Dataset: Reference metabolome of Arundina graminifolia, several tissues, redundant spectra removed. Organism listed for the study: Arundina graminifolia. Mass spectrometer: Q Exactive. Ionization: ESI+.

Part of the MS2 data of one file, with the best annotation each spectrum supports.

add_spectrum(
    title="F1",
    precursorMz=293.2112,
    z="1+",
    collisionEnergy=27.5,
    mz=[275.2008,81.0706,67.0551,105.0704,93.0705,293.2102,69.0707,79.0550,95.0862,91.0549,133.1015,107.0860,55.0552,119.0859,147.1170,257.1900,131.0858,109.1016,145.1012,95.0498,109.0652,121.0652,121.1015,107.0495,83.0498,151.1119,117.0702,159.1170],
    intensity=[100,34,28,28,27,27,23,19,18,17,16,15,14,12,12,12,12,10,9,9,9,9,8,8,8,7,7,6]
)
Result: Likely formula C18H28O3 ([M+H]+, ion C18H29O3+). Likely class: Fatty Acyls.
Peak assignments: 55.0552 = C4H7+ | 67.0551 = C5H7+ | 69.0707 = C5H9+ | 79.0550 = C6H7+ | 81.0706 = C6H9+ | 83.0498 = C5H7O+ | 91.0549 = C7H7+ | 93.0705 = C7H9+ | 95.0498 = C6H7O+ | 95.0862 = C7H11+ | 105.0704 = C8H9+ | 107.0495 = C7H7O+ | 107.0860 = C8H11+ | 109.0652 = C7H9O+ | 109.1016 = C8H13+ | 117.0702 = C9H9+ | 119.0859 = C9H11+ | 121.0652 = C8H9O+ | 121.1015 = C9H13+ | 131.0858 = C10H11+ | 133.1015 = C10H13+ | 145.1012 = C11H13+ | 147.1170 = C11H15+ | 151.1119 = C10H15O+ | 159.1170 = C12H15+ | 257.1900 = C18H25O+ (2 H2O lost) | 275.2008 = C18H27O2+ (H2O lost) | 293.2102 = precursor

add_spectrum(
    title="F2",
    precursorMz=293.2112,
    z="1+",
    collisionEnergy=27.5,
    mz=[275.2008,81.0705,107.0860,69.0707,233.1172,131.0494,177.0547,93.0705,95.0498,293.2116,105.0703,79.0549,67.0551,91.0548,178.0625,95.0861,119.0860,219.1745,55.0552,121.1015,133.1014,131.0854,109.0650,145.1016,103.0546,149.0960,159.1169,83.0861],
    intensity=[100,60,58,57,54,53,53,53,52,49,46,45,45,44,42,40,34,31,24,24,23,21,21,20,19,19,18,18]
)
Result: Composition C18H29O3+; not identified further.
Peak assignments: 55.0552 = C4H7+ | 67.0551 = C5H7+ | 69.0707 = C5H9+ | 79.0549 = C6H7+ | 81.0705 = C6H9+ | 83.0861 = C6H11+ | 91.0548 = C7H7+ | 93.0705 = C7H9+ | 95.0498 = C6H7O+ | 95.0861 = C7H11+ | 103.0546 = C8H7+ | 105.0703 = C8H9+ | 107.0860 = C8H11+ | 109.0650 = C7H9O+ | 119.0860 = C9H11+ | 121.1015 = C9H13+ | 131.0494 = C9H7O+ | 131.0854 = C10H11+ | 133.1014 = C10H13+ | 145.1016 = C11H13+ | 149.0960 = C10H13O+ | 159.1169 = C12H15+ | 219.1745 = C15H23O+ (C3H6O2 lost) | 275.2008 = C18H27O2+ (H2O lost) | 293.2116 = precursor

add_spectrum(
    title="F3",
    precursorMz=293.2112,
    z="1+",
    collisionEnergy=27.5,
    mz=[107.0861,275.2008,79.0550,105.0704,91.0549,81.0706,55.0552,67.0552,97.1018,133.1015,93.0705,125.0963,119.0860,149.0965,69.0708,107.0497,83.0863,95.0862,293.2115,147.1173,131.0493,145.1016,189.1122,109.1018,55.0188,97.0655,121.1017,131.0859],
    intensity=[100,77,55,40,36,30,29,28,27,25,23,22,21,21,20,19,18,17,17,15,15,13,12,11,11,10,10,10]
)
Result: Composition C18H29O3+; not identified further.
Peak assignments: 55.0188 = C3H3O+ | 55.0552 = C4H7+ | 67.0552 = C5H7+ | 69.0708 = C5H9+ | 79.0550 = C6H7+ | 81.0706 = C6H9+ | 83.0863 = C6H11+ | 91.0549 = C7H7+ | 93.0705 = C7H9+ | 95.0862 = C7H11+ | 97.0655 = C6H9O+ | 97.1018 = C7H13+ | 105.0704 = C8H9+ | 107.0497 = C7H7O+ | 107.0861 = C8H11+ | 109.1018 = C8H13+ | 119.0860 = C9H11+ | 121.1017 = C9H13+ | 125.0963 = C8H13O+ | 131.0493 = C9H7O+ | 131.0859 = C10H11+ | 133.1015 = C10H13+ | 145.1016 = C11H13+ | 147.1173 = C11H15+ | 149.0965 = C10H13O+ | 275.2008 = C18H27O2+ (H2O lost) | 293.2115 = precursor

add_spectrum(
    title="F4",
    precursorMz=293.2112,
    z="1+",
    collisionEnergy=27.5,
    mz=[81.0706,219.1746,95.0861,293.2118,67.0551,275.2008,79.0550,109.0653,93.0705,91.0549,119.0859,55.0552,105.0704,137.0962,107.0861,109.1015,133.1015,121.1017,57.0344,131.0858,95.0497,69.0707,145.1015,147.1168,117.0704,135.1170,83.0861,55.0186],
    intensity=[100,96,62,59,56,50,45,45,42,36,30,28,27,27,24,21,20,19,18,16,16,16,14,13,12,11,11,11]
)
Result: Composition C18H29O3+; not identified further.
Peak assignments: 55.0186 = C3H3O+ | 55.0552 = C4H7+ | 57.0344 = C3H5O+ | 67.0551 = C5H7+ | 69.0707 = C5H9+ | 79.0550 = C6H7+ | 81.0706 = C6H9+ | 83.0861 = C6H11+ | 91.0549 = C7H7+ | 93.0705 = C7H9+ | 95.0497 = C6H7O+ | 95.0861 = C7H11+ | 105.0704 = C8H9+ | 107.0861 = C8H11+ | 109.0653 = C7H9O+ | 109.1015 = C8H13+ | 117.0704 = C9H9+ | 119.0859 = C9H11+ | 121.1017 = C9H13+ | 131.0858 = C10H11+ | 133.1015 = C10H13+ | 135.1170 = C10H15+ | 137.0962 = C9H13O+ | 145.1015 = C11H13+ | 147.1168 = C11H15+ | 219.1746 = C15H23O+ (C3H6O2 lost) | 275.2008 = C18H27O2+ (H2O lost) | 293.2118 = precursor

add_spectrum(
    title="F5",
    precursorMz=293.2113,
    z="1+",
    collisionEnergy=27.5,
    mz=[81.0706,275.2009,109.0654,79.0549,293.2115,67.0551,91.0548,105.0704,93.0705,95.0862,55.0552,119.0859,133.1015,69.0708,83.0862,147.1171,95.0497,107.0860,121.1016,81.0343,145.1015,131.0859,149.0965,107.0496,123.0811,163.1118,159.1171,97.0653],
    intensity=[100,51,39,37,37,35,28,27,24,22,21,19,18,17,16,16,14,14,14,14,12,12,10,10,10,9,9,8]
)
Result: Composition C18H29O3+; not identified further.
Peak assignments: 55.0552 = C4H7+ | 67.0551 = C5H7+ | 69.0708 = C5H9+ | 79.0549 = C6H7+ | 81.0343 = C5H5O+ | 81.0706 = C6H9+ | 83.0862 = C6H11+ | 91.0548 = C7H7+ | 93.0705 = C7H9+ | 95.0497 = C6H7O+ | 95.0862 = C7H11+ | 97.0653 = C6H9O+ | 105.0704 = C8H9+ | 107.0496 = C7H7O+ | 107.0860 = C8H11+ | 109.0654 = C7H9O+ | 119.0859 = C9H11+ | 121.1016 = C9H13+ | 123.0811 = C8H11O+ | 131.0859 = C10H11+ | 133.1015 = C10H13+ | 145.1015 = C11H13+ | 147.1171 = C11H15+ | 149.0965 = C10H13O+ | 159.1171 = C12H15+ | 163.1118 = C11H15O+ | 275.2009 = C18H27O2+ (H2O lost) | 293.2115 = precursor

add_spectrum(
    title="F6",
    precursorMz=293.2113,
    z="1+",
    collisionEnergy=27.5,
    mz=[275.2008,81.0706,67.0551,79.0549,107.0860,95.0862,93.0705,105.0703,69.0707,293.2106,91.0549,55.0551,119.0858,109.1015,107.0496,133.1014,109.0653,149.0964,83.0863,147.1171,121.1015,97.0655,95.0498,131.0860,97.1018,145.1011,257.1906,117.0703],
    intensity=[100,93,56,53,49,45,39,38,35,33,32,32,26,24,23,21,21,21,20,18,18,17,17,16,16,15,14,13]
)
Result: Composition C18H29O3+; not identified further. Likely class: Fatty Acyls.
Peak assignments: 55.0551 = C4H7+ | 67.0551 = C5H7+ | 69.0707 = C5H9+ | 79.0549 = C6H7+ | 81.0706 = C6H9+ | 83.0863 = C6H11+ | 91.0549 = C7H7+ | 93.0705 = C7H9+ | 95.0498 = C6H7O+ | 95.0862 = C7H11+ | 97.0655 = C6H9O+ | 97.1018 = C7H13+ | 105.0703 = C8H9+ | 107.0496 = C7H7O+ | 107.0860 = C8H11+ | 109.0653 = C7H9O+ | 109.1015 = C8H13+ | 117.0703 = C9H9+ | 119.0858 = C9H11+ | 121.1015 = C9H13+ | 131.0860 = C10H11+ | 133.1014 = C10H13+ | 145.1011 = C11H13+ | 147.1171 = C11H15+ | 149.0964 = C10H13O+ | 257.1906 = C18H25O+ (2 H2O lost) | 275.2008 = C18H27O2+ (H2O lost) | 293.2106 = precursor

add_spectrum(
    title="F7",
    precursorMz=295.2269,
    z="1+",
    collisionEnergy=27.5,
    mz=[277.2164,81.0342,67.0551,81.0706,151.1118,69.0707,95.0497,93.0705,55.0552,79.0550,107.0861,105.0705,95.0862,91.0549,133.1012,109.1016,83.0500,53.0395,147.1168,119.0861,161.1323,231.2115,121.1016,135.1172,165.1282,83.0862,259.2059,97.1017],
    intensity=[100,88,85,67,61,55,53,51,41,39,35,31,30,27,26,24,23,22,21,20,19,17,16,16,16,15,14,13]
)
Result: Composition C18H31O3+; not identified further.
Peak assignments: 53.0395 = C4H5+ | 55.0552 = C4H7+ | 67.0551 = C5H7+ | 69.0707 = C5H9+ | 79.0550 = C6H7+ | 81.0342 = C5H5O+ | 81.0706 = C6H9+ | 83.0500 = C5H7O+ | 83.0862 = C6H11+ | 91.0549 = C7H7+ | 93.0705 = C7H9+ | 95.0497 = C6H7O+ | 95.0862 = C7H11+ | 97.1017 = C7H13+ | 105.0705 = C8H9+ | 107.0861 = C8H11+ | 109.1016 = C8H13+ | 119.0861 = C9H11+ | 121.1016 = C9H13+ | 133.1012 = C10H13+ | 135.1172 = C10H15+ | 147.1168 = C11H15+ | 151.1118 = C10H15O+ | 161.1323 = C12H17+ | 165.1282 = C11H17O+ | 231.2115 = C17H27+ (CH2O2 + H2O lost) | 259.2059 = C18H27O+ (2 H2O lost) | 277.2164 = C18H29O2+ (H2O lost)

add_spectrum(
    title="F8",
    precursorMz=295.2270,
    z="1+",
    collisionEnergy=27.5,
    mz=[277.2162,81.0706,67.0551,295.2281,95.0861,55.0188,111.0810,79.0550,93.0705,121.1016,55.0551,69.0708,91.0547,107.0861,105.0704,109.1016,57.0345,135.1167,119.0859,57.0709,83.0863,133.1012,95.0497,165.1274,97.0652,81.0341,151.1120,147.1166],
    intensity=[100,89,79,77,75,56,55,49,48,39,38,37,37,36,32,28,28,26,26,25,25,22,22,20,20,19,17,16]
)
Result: Composition C18H31O3+; not identified further.
Peak assignments: 55.0188 = C3H3O+ | 55.0551 = C4H7+ | 57.0345 = C3H5O+ | 57.0709 = C4H9+ | 67.0551 = C5H7+ | 69.0708 = C5H9+ | 79.0550 = C6H7+ | 81.0341 = C5H5O+ | 81.0706 = C6H9+ | 83.0863 = C6H11+ | 91.0547 = C7H7+ | 93.0705 = C7H9+ | 95.0497 = C6H7O+ | 95.0861 = C7H11+ | 97.0652 = C6H9O+ | 105.0704 = C8H9+ | 107.0861 = C8H11+ | 109.1016 = C8H13+ | 111.0810 = C7H11O+ | 119.0859 = C9H11+ | 121.1016 = C9H13+ | 133.1012 = C10H13+ | 135.1167 = C10H15+ | 147.1166 = C11H15+ | 151.1120 = C10H15O+ | 165.1274 = C11H17O+ | 277.2162 = C18H29O2+ (H2O lost) | 295.2281 = precursor

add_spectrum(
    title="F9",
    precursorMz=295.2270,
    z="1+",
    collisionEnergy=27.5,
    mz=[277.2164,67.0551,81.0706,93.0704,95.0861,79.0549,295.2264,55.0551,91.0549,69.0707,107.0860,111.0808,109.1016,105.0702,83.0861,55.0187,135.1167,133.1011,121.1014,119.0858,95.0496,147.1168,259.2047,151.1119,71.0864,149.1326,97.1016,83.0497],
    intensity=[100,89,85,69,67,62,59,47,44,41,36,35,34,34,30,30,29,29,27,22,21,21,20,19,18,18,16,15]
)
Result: Composition C18H31O3+; not identified further.
Peak assignments: 55.0187 = C3H3O+ | 55.0551 = C4H7+ | 67.0551 = C5H7+ | 69.0707 = C5H9+ | 71.0864 = C5H11+ | 79.0549 = C6H7+ | 81.0706 = C6H9+ | 83.0497 = C5H7O+ | 83.0861 = C6H11+ | 91.0549 = C7H7+ | 93.0704 = C7H9+ | 95.0496 = C6H7O+ | 95.0861 = C7H11+ | 97.1016 = C7H13+ | 105.0702 = C8H9+ | 107.0860 = C8H11+ | 109.1016 = C8H13+ | 111.0808 = C7H11O+ | 119.0858 = C9H11+ | 121.1014 = C9H13+ | 133.1011 = C10H13+ | 135.1167 = C10H15+ | 147.1168 = C11H15+ | 149.1326 = C11H17+ | 151.1119 = C10H15O+ | 277.2164 = C18H29O2+ (H2O lost) | 295.2264 = precursor

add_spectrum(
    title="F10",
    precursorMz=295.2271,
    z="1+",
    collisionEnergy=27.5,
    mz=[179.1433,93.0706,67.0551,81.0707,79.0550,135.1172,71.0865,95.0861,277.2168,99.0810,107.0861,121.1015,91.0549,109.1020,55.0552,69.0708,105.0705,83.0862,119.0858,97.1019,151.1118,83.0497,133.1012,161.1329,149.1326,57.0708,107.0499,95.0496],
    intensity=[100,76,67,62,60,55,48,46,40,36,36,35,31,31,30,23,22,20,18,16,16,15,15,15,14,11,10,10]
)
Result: Likely formula C18H30O3 ([M+H]+, ion C18H31O3+).
Peak assignments: 55.0552 = C4H7+ | 57.0708 = C4H9+ | 67.0551 = C5H7+ | 69.0708 = C5H9+ | 71.0865 = C5H11+ | 79.0550 = C6H7+ | 81.0707 = C6H9+ | 83.0497 = C5H7O+ | 83.0862 = C6H11+ | 91.0549 = C7H7+ | 93.0706 = C7H9+ | 95.0496 = C6H7O+ | 95.0861 = C7H11+ | 97.1019 = C7H13+ | 99.0810 = C6H11O+ | 105.0705 = C8H9+ | 107.0499 = C7H7O+ | 107.0861 = C8H11+ | 109.1020 = C8H13+ | 119.0858 = C9H11+ | 121.1015 = C9H13+ | 133.1012 = C10H13+ | 135.1172 = C10H15+ | 149.1326 = C11H17+ | 151.1118 = C10H15O+ | 161.1329 = C12H17+ | 179.1433 = C12H19O+ | 277.2168 = C18H29O2+ (H2O lost)

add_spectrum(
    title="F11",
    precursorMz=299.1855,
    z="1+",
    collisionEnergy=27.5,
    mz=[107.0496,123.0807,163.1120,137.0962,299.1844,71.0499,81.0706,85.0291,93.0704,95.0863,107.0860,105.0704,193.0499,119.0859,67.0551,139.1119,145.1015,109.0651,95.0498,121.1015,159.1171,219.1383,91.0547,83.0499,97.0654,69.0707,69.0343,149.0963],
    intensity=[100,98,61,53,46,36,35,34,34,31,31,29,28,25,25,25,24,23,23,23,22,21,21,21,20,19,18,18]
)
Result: Composition C16H27O5+; not identified further.
Peak assignments: 67.0551 = C5H7+ | 69.0343 = C4H5O+ | 69.0707 = C5H9+ | 71.0499 = C4H7O+ | 81.0706 = C6H9+ | 83.0499 = C5H7O+ | 85.0291 = C4H5O2+ | 91.0547 = C7H7+ | 93.0704 = C7H9+ | 95.0498 = C6H7O+ | 95.0863 = C7H11+ | 97.0654 = C6H9O+ | 105.0704 = C8H9+ | 107.0496 = C7H7O+ | 107.0860 = C8H11+ | 109.0651 = C7H9O+ | 119.0859 = C9H11+ | 121.1015 = C9H13+ | 123.0807 = C8H11O+ | 137.0962 = C9H13O+ | 139.1119 = C9H15O+ | 145.1015 = C11H13+ | 149.0963 = C10H13O+ | 159.1171 = C12H15+ | 163.1120 = C11H15O+ | 219.1383 = C14H19O2+ (C2H8O3 lost) | 299.1844 = precursor

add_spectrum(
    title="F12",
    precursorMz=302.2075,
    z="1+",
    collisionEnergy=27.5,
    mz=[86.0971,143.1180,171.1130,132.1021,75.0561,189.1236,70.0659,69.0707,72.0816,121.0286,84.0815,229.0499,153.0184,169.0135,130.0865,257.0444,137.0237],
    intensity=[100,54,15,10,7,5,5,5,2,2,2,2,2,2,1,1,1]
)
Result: Likely formula C14H27N3O4 ([M+H]+, ion C14H28N3O4+).
Chance of each structure for C14H27N3O4 [M+H]+: 0.17 Gly-Ile-Ile, CCC(C)C(NC(=O)C(NC(=O)CN)C(C)CC)C(=O)O | 0.05 Gly-Leu-Ile, CCC(C)C(NC(=O)C(CC(C)C)NC(=O)CN)C(=O)O | 0.04 Gly-Ile-Leu, CCC(C)C(NC(=O)CN)C(=O)NC(CC(C)C)C(=O)O | 0.74 something else
Peak assignments: 69.0707 = C5H9+ | 70.0659 = C4H8N+ | 75.0561 = C2H7N2O+ | 86.0971 = C5H12N+ | 132.1021 = C6H14NO2+ | 143.1180 = C7H15N2O+ | 171.1130 = C8H15N2O2+ | 189.1236 = C8H17N2O3+
